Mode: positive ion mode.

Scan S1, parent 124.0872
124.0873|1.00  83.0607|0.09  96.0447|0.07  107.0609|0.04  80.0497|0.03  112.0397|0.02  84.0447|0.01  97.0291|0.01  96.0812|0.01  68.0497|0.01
Ion formula C6H10N3+; adduct and structure open. tR 7.4 min.
Peak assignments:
m/z 124.0873 C6H10N3+ (precursor)
m/z 107.0609 C6H7N2+ (loss of NH3)
m/z 83.0607 C4H7N2+ (loss of C2H3N)
m/z 80.0497 C5H6N+ (loss of CH4N2)
m/z 68.0497 C4H6N+ (loss of C2H4N2)

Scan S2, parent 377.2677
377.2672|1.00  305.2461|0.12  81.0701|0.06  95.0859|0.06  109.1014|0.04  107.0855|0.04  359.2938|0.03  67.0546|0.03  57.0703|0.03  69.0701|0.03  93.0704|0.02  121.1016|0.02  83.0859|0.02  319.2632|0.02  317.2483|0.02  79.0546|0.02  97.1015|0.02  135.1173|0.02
Ion formula C21H38NaO4+; adduct and structure open. Another ion of the same compound would help confirm this. tR 7.4 min.
Peak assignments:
m/z 377.2672 C21H38NaO4+ (precursor)
m/z 319.2632 C21H35O2+ (loss of H3NaO2)
m/z 317.2483 C21H33O2+ (loss of H5NaO2)
m/z 305.2461 C18H34NaO2+ (loss of C3H4O2)
m/z 135.1173 C10H15+
m/z 121.1016 C9H13+
m/z 109.1014 C8H13+
m/z 107.0855 C8H11+
m/z 97.1015 C7H13+
m/z 95.0859 C7H11+
m/z 93.0704 C7H9+
m/z 83.0859 C6H11+
m/z 81.0701 C6H9+
m/z 79.0546 C6H7+
m/z 69.0701 C5H9+
m/z 67.0546 C5H7+
m/z 57.0703 C4H9+

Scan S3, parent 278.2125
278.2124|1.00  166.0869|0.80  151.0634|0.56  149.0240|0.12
Neutral formula C17H27NO2 ([M+H]+); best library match 2-Ethylhexyl 4-(dimethylamino)benzoate, SMILES CCCCC(CC)COC(=O)c1ccc(N(C)C)cc1. Could also be Terbucarb (CNC(=O)Oc1c(C(C)(C)C)cc(C)cc1C(C)(C)C). tR 7.4 min.
Peak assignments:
m/z 278.2124 C17H28NO2+ (precursor)
m/z 166.0869 C9H12NO2+
m/z 151.0634 C8H9NO2+•

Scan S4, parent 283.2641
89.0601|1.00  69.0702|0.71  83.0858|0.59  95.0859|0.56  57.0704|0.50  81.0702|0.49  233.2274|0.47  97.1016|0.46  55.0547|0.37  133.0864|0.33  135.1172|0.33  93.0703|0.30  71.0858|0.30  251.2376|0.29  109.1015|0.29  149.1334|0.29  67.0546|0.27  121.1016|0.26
C18H35O2+; most likely C18H34O2 as [M+H]+. No structure assigned. tR 7.4 min.
Peak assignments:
m/z 251.2376 C17H31O+ (loss of CH4O)
m/z 233.2274 C17H29+ (loss of CH6O2)
m/z 149.1334 C11H17+
m/z 135.1172 C10H15+
m/z 121.1016 C9H13+
m/z 109.1015 C8H13+
m/z 97.1016 C7H13+
m/z 95.0859 C7H11+
m/z 93.0703 C7H9+
m/z 83.0858 C6H11+
m/z 81.0702 C6H9+
m/z 71.0858 C5H11+
m/z 69.0702 C5H9+
m/z 67.0546 C5H7+
m/z 57.0704 C4H9+
m/z 55.0547 C4H7+

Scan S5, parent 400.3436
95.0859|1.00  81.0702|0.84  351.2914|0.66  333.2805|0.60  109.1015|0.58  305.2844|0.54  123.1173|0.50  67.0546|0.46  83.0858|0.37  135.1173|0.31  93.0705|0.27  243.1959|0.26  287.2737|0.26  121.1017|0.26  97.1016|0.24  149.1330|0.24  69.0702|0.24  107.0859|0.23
C23H46NO4+; most likely C23H42O4 as [M+NH4]+. No structure assigned. tR 7.4 min.
Peak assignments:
m/z 333.2805 C22H37O2+ (loss of CH9NO2)
m/z 305.2844 C21H37O+ (loss of C2H9NO3)
m/z 287.2737 C21H35+
m/z 243.1959 C14H27O3+
m/z 149.1330 C11H17+
m/z 135.1173 C10H15+
m/z 123.1173 C9H15+
m/z 121.1017 C9H13+
m/z 109.1015 C8H13+
m/z 107.0859 C8H11+
m/z 97.1016 C7H13+
m/z 95.0859 C7H11+
m/z 93.0705 C7H9+
m/z 83.0858 C6H11+
m/z 81.0702 C6H9+
m/z 69.0702 C5H9+
m/z 67.0546 C5H7+

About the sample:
Source given for the study: community of bacterial strains
Instrument: Q Exactive Plus
Preparation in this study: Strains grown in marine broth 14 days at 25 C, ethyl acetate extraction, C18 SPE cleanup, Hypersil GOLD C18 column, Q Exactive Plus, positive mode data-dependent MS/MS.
Sample metadata: medium: marine broth; method: Q Exactive Plus, C18, positive mode; setting: sponge inner cup; extract: ethyl acetate; material: bacterial culture ethyl acetate extract
Project: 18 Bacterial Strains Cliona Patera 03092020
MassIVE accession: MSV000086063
